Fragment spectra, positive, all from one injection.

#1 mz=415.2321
415.2328: 36 precursor
227.1277: 37 C12H19O4+
189.1121: 62 C9H17O4+
133.0859: 19 C6H13O3+
125.0961: 100 C8H13O+
107.0855: 22 C8H11+
97.1012: 84 C7H13+
89.0597: 35 C4H9O2+
83.0856: 27 C6H11+
55.0547: 21 C4H7+
Call: The ion is C21H35O8+. Confidence 0.94. Observed at 3.2 min.

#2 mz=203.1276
203.1276: 27 precursor
153.0911: 15 C9H13O2+
135.0804: 19 C9H11O+
125.0961: 100 C8H13O+
107.0855: 30 C8H11+
97.1012: 83 C7H13+
93.0699: 8 C7H9+
83.0856: 23 C6H11+
67.0545: 8 C5H7+
55.0547: 21 C4H7+
Call: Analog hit: Azelaic acid | O=C(O)CCCCCCCC(=O)O | [M+H]+ | delta +14.0157 | +CH2. (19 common, 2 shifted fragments) That gives C10H18O4 ([M+H]+). Probably one more CH2 (methylated form or homolog); the site is not known. Observed at 2.9 min.

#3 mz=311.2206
293.2099: 100 C18H29O3+
275.1997: 50 C18H27O2+
155.1066: 45 C9H15O2+
125.0960: 47 C8H13O+
109.1011: 46 C8H13+
99.0804: 46 C6H11O+
95.0854: 47 C7H11+
89.0597: 84
73.0286: 70 C3H5O2+
71.0858: 49 C5H11+
Call: The ion is C18H31O4+. Confidence 0.99. Observed at 3.3 min.

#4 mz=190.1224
190.1224: 62 precursor
172.1120: 65 C12H14N+
148.1120: 56 C10H14N+
147.1038: 12 C10H13N+•
146.0964: 47 C10H12N+
132.0807: 81 C9H10N+
131.0854: 10 C10H11+
109.0647: 100 C7H9O+
108.0807: 44 C7H10N+
81.0699: 10 C6H9+
Call: Likely formula C12H15NO ([M+H]+, ion C12H16NO+). Confidence 0.87. Observed at 3.3 min.

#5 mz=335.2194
335.2206: 100 precursor
125.0958: 13 C8H13O+
123.0805: 10 C8H11O+
109.0648: 9 C7H9O+
107.0854: 11 C8H11+
99.0442: 10 C5H7O2+
95.0855: 10 C7H11+
93.0699: 11 C7H9+
85.0649: 10 C5H9O+
81.0700: 11 C6H9+
Call: The ion is C20H31O4+. Confidence 1.00. Observed at 3.2 min.

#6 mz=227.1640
209.1536: 25 C13H21O2+
167.1430: 67 C11H19O+
151.1117: 25 C10H15O+
149.1325: 38 C11H17+
123.0804: 29 C8H11O+
109.1012: 68 C8H13+
107.0855: 28 C8H11+
99.0804: 29 C6H11O+
95.0855: 33 C7H11+
71.0494: 100 C4H7O+
Call: Likely formula C13H22O3 ([M+H]+, ion C13H23O3+). Confidence 0.77. Observed at 3.1 min.

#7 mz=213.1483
149.1325: 48 C11H17+
135.1168: 26 C10H15+
133.1011: 28 C10H13+
107.0855: 35 C8H11+
95.0855: 29 C7H11+
93.0699: 64 C7H9+
83.0856: 28 C6H11+
81.0700: 100 C6H9+
79.0544: 26 C6H7+
67.0545: 60 C5H7+
Call: The ion is C12H21O3+. Confidence 1.00. Observed at 3.1 min.

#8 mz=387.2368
387.2372: 27 precursor
189.1121: 56 C9H17O4+
125.0960: 100 C8H13O+
107.0855: 30 C8H11+
97.1012: 96 C7H13+
83.0856: 33 C6H11+
81.0700: 13 C6H9+
79.0544: 22 C6H7+
67.0545: 13 C5H7+
55.0547: 38 C4H7+
Call: The ion is C20H35O7+. Confidence 1.00. Observed at 3.0 min.

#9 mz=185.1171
125.0960: 46 C8H13O+
107.0855: 32 C8H11+
97.1011: 100 C7H13+
93.0699: 10 C7H9+
83.0856: 43 C6H11+
81.0700: 14 C6H9+
79.0544: 19 C6H7+
69.0701: 11 C5H9+
67.0545: 14 C5H7+
55.0547: 58 C4H7+
Call: Level 3: related to the [M+H-H2O]+ ion of Azelaic acid, O=C(O)CCCCCCCC(=O)O, with +CH2 (+14.0157 Da). (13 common, 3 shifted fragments) Ion formula C10H17O3+. Likely change: one more CH2 (methylated form or homolog). The scaffold is a hypothesis. Observed at 2.9 min.

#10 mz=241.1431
227.1278: 100 C12H19O4+
181.1222: 15 C11H17O2+
163.1117: 70 C11H15O+
145.1011: 22 C11H13+
135.1167: 44 C10H15+
121.1011: 12 C9H13+
107.0855: 16 C8H11+
95.0855: 21 C7H11+
93.0698: 13 C7H9+
81.0700: 8 C6H9+
Call: The ion is C13H21O4+. Confidence 1.00. Observed at 3.4 min.

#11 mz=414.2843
351.2166: 24 C20H31O5+
209.1170: 28 C12H17O3+
149.0961: 25 C10H13O+
133.0859: 51
125.0960: 60 C8H13O+
123.0804: 25 C8H11O+
107.0854: 39 C8H11+
99.0440: 37 C5H7O2+
95.0855: 31 C7H11+
89.0597: 100
Call: Likely formula C22H36O6 ([M+NH4]+, ion C22H40NO6+). Confidence 0.91. Observed at 3.0 min.

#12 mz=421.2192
421.2182: 85 precursor
233.1148: 100 C12H18NaO3+
211.0942: 59 C9H16NaO4+
133.1011: 11 C10H13+
125.0961: 14 C8H13O+
109.1012: 11 C8H13+
107.0857: 10 C8H11+
99.0440: 10 C5H7O2+
95.0856: 13 C7H11+
93.0700: 13 C7H9+
Call: Likely formula C21H34O7 ([M+Na]+, ion C21H34NaO7+). Confidence 0.91. Observed at 3.4 min.

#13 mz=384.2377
331.1904: 15 C20H27O4+
165.1273: 20 C11H17O+
165.0912: 17 C10H13O2+
125.0962: 22 C8H13O+
109.1012: 16 C8H13+
107.0855: 24 C8H11+
99.0440: 100 C5H7O2+
95.0855: 40 C7H11+
93.0699: 19 C7H9+
71.0494: 21 C4H7O+
Call: Likely formula C20H30O6 ([M+NH4]+, ion C20H34NO6+). Confidence 0.93. Observed at 3.2 min.

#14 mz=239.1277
164.0787: 4
163.0753: 94 C10H11O2+
133.0859: 14 C6H13O3+
105.0335: 100 C7H5O+
89.0597: 35 C4H9O2+
59.0496: 70 C3H7O+
57.0339: 4 C3H5O+
Call: Likely formula C13H18O4 ([M+H]+, ion C13H19O4+). Confidence 0.97. Observed at 3.1 min.
Chance of each structure for C13H18O4 [M+H]+: 2-[2-(2-methoxyethoxy)ethoxy]-1-phenylethanone, COCCOCCOCC(=O)c1ccccc1: 14%; 1-(2-hydroxypropoxy)propan-2-yl benzoate, CC(O)COCC(C)OC(=O)c1ccccc1: 9%; none of these: 77%

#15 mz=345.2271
249.1847: 100 C16H25O2+
163.1117: 98 C11H15O+
155.1066: 25 C9H15O2+
151.1117: 20 C10H15O+
127.1117: 28 C8H15O+
107.0855: 20 C8H11+
97.0648: 19 C6H9O+
93.0698: 16 C7H9+
89.0597: 26 C4H9O2+
71.0493: 18 C4H7O+
Call: Likely formula C18H32O6 ([M+H]+, ion C18H33O6+). Confidence 0.96. Observed at 2.9 min.

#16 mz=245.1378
245.1384: 71 precursor
226.2170: 16
189.1120: 76 C9H17O4+
125.0961: 100 C8H13O+
107.0855: 23 C8H11+
97.1012: 73 C7H13+
83.0856: 29 C6H11+
81.0701: 15 C6H9+
57.0339: 17 C3H5O+
55.0547: 20 C4H7+
Call: The ion is C12H21O5+. Confidence 1.00. Observed at 3.1 min.

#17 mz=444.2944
163.0753: 43 C10H11O2+
149.0597: 100 C9H9O2+
125.0961: 47 C8H13O+
109.1011: 42 C8H13+
99.0440: 56 C5H7O2+
95.0855: 41 C7H11+
89.0597: 48 C4H9O2+
73.0286: 54 C3H5O2+
71.0494: 42 C4H7O+
59.0495: 42 C3H7O+
Call: Likely formula C23H38O7 ([M+NH4]+, ion C23H42NO7+). Confidence 0.96. Observed at 3.3 min.

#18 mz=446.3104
211.1329: 28 C12H19O3+
143.1066: 60 C8H15O2+
125.0961: 100 C8H13O+
123.0804: 26 C8H11O+
107.0855: 50 C8H11+
99.0440: 45 C5H7O2+
85.0649: 34 C5H9O+
83.0492: 29 C5H7O+
71.0494: 29 C4H7O+
59.0496: 58 C3H7O+
Call: Likely formula C23H40O7 ([M+NH4]+, ion C23H44NO7+). Confidence 0.92. Observed at 3.0 min.

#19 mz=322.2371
322.2362: 100 precursor
304.2256: 22 C19H30NO2+
290.2103: 21 C18H28NO2+
153.0912: 19 C9H13O2+
123.0803: 17 C8H11O+
109.1011: 17 C8H13+
109.0648: 21 C7H9O+
95.0855: 18 C7H11+
95.0491: 22 C6H7O+
93.0699: 18 C7H9+
Call: The ion is C19H32NO3+. Confidence 1.00. Observed at 3.2 min.

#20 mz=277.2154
277.2153: 100 precursor
163.1117: 24 C11H15O+
135.1167: 30 C10H15+
121.1011: 31 C9H13+
107.0854: 34 C8H11+
95.0855: 29 C7H11+
93.0698: 49 C7H9+
81.0700: 36 C6H9+
79.0543: 24 C6H7+
67.0545: 28 C5H7+
Call: The ion is C18H29O2+. Confidence 1.00. Observed at 3.1 min.

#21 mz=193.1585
193.1584: 16 precursor
175.1481: 41 C13H19+
147.1168: 6 C11H15+
135.1167: 100 C10H15+
133.1011: 35 C10H13+
119.0855: 18 C9H11+
107.0855: 23 C8H11+
105.0699: 8 C8H9+
95.0855: 6 C7H11+
93.0699: 17 C7H9+
Call: The ion is C13H21O+. Confidence 1.00. Observed at 2.9 min.

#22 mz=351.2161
351.2151: 100 precursor
333.2052: 37 C20H29O4+
293.1740: 28 C17H25O4+
209.1169: 24 C12H17O3+
189.1272: 25 C13H17O+
183.1015: 42 C10H15O3+
149.0961: 23 C10H13O+
125.0960: 35 C8H13O+
109.0648: 23 C7H9O+
99.0440: 64 C5H7O2+
Call: The ion is C20H31O5+. Confidence 1.00. Observed at 3.0 min.

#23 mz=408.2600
373.2222: 100 C19H33O7+
355.2118: 25 C19H31O6+
245.1380: 51 C12H21O5+
217.1434: 24 C11H21O4+
189.1120: 29 C9H17O4+
175.0966: 35 C8H15O4+
125.0961: 47 C8H13O+
111.0804: 33 C7H11O+
97.1012: 30 C7H13+
83.0856: 54 C6H11+
Call: Likely formula C19H34O8 ([M+NH4]+, ion C19H38NO8+). Confidence 0.99. Observed at 2.9 min.

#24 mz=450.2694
415.2324: 35 C21H35O8+
397.2219: 13 C21H33O7+
245.1381: 100 C12H21O5+
227.1277: 79 C12H19O4+
189.1120: 55 C9H17O4+
171.1015: 15 C9H15O3+
125.0960: 51 C8H13O+
107.0855: 9 C8H11+
97.1012: 30 C7H13+
83.0855: 8 C6H11+
Call: Tentative composition C21H40NO9+. Observed at 3.2 min.

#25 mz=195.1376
195.1381: 28 precursor
149.1325: 28 C11H17+
135.1167: 43 C10H15+
133.1012: 35 C10H13+
107.0855: 32 C8H11+
95.0855: 31 C7H11+
93.0699: 58 C7H9+
89.0597: 100
81.0700: 91 C6H9+
67.0545: 51 C5H7+
Call: The ion is C12H19O2+. Confidence 1.00. Observed at 3.1 min.

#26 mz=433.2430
415.2323: 31 C21H35O8+
245.1380: 71 C12H21O5+
236.1360: 24
235.1328: 82 C14H19O3+
227.1278: 100 C12H19O4+
189.1121: 76 C9H17O4+
175.1116: 31 C12H15O+
125.0960: 91 C8H13O+
107.0855: 20 C8H11+
97.1012: 63 C7H13+
Call: Tentative composition C21H37O9+. Observed at 3.2 min.

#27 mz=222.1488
222.1490: 100 precursor
204.1382: 10 C13H18NO+
165.0911: 16 C10H13O2+
148.0756: 8 C9H10NO+
135.0801: 6 C9H11O+
133.0860: 7
95.0856: 6 C7H11+
93.0698: 7 C7H9+
89.0597: 23
73.0286: 44 C3H5O2+
Call: The ion is C13H20NO2+. Confidence 0.99. Observed at 3.3 min.

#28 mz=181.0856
181.0859: 34 precursor
163.0754: 49 C10H11O2+
135.0804: 100 C9H11O+
121.0648: 25 C8H9O+
117.0698: 6 C9H9+
107.0855: 16 C8H11+
107.0491: 9 C7H7O+
99.0441: 43 C5H7O2+
95.0492: 7 C6H7O+
93.0699: 10 C7H9+
Call: The ion is C10H13O3+. Confidence 1.00. Observed at 2.9 min.

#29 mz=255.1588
255.1586: 8 precursor
195.1379: 100 C12H19O2+
167.1431: 8 C11H19O+
151.1481: 10 C11H19+
149.1325: 11 C11H17+
139.0753: 13 C8H11O2+
125.0961: 8 C8H13O+
109.1011: 18 C8H13+
87.0441: 10 C4H7O2+
57.0703: 9 C4H9+
Call: The ion is C14H23O4+. Confidence 0.99. Observed at 3.4 min.

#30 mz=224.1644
224.1642: 5 precursor
206.1539: 28 C13H20NO+
188.1432: 17 C13H18N+
146.0963: 10 C10H12N+
143.1066: 72 C8H15O2+
134.0964: 100 C9H12N+
125.0960: 45 C8H13O+
107.0855: 20 C8H11+
97.1011: 11 C7H13+
71.0493: 8 C4H7O+
Call: The ion is C13H22NO2+. Confidence 1.00. Observed at 3.1 min.

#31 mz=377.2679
127.1116: 54 C8H15O+
125.0960: 100 C8H13O+
123.0803: 44 C8H11O+
121.1011: 43 C9H13+
109.1013: 37 C8H13+
107.0855: 68 C8H11+
99.0441: 43 C5H7O2+
95.0854: 42 C7H11+
93.0699: 43 C7H9+
85.0648: 40 C5H9O+
Call: The ion is best explained as C23H37O4+. Observed at 3.4 min.

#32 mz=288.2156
253.1794: 7 C15H25O3+
121.1011: 6 C9H13+
111.0804: 9 C7H11O+
109.1010: 10 C8H13+
107.0856: 8 C8H11+
95.0855: 11 C7H11+
93.0698: 31 C7H9+
81.0700: 16 C6H9+
69.0701: 8 C5H9+
59.0496: 100 C3H7O+
Call: Likely formula C15H26O4 ([M+NH4]+, ion C15H30NO4+). Confidence 0.97. Observed at 3.3 min.

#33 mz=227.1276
227.1278: 100 precursor
189.1121: 27 C9H17O4+
167.1430: 23
125.0961: 48 C8H13O+
123.0804: 17 C8H11O+
109.1012: 39 C8H13+
107.0855: 24 C8H11+
97.1012: 37 C7H13+
71.0494: 36 C4H7O+
67.0545: 18 C5H7+
Call: The ion is C12H19O4+. May be an in-source fragment. Confidence 0.99. Observed at 3.2 min.

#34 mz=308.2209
290.2113: 62 C18H28NO2+
209.1535: 82 C13H21O2+
191.1429: 54 C13H19O+
173.1324: 39 C13H17+
149.0597: 88 C9H9O2+
146.0962: 33 C10H12N+
134.0963: 79 C9H12N+
133.1011: 53 C10H13+
99.0440: 100 C5H7O2+
71.0494: 37 C4H7O+
Call: The ion is C18H30NO3+. Confidence 0.98. Observed at 3.2 min.

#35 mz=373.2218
373.2208: 25 precursor
245.1380: 20 C12H21O5+
189.1121: 21 C9H17O4+
175.0966: 37 C8H15O4+
125.0961: 62 C8H13O+
111.0804: 45 C7H11O+
107.0855: 24 C8H11+
97.1012: 53 C7H13+
83.0856: 100 C6H11+
55.0547: 44 C4H7+
Call: Tentative composition C19H33O7+. Confidence 0.88. Observed at 2.9 min.

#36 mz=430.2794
209.1171: 30 C12H17O3+
155.1066: 31 C9H15O2+
143.1066: 93 C8H15O2+
127.1117: 44 C8H15O+
127.0753: 32 C7H11O2+
125.0961: 100 C8H13O+
107.0855: 60 C8H11+
99.0440: 36 C5H7O2+
71.0494: 42 C4H7O+
59.0496: 33 C3H7O+
Call: Likely formula C22H36O7 ([M+NH4]+, ion C22H40NO7+). Confidence 0.97. Observed at 3.1 min.

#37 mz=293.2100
275.2011: 45 C18H27O2+
189.1271: 49 C13H17O+
171.1167: 43
155.1064: 50 C9H15O2+
149.0962: 47 C10H13O+
127.1116: 100 C8H15O+
123.0804: 42 C8H11O+
119.0855: 47 C9H11+
107.0855: 45 C8H11+
71.0494: 54 C4H7O+
Call: The ion is C18H29O3+. Confidence 1.00. Observed at 3.0 min.

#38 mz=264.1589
264.1589: 100 precursor
246.1486: 24 C15H20NO2+
183.1015: 81 C10H15O3+
165.0910: 49 C10H13O2+
146.0963: 16 C10H12N+
137.0960: 12 C9H13O+
134.0963: 70 C9H12N+
125.0596: 12 C7H9O2+
123.0803: 14 C8H11O+
108.0807: 11 C7H10N+
Call: The ion is C15H22NO3+. Confidence 0.99. Observed at 3.3 min.

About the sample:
Source given for the study: environmental samples
MS platform: Q Exactive
Preparation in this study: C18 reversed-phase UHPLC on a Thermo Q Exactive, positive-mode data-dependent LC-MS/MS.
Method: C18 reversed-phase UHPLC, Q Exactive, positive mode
Study: EMP 500 Metabolomics
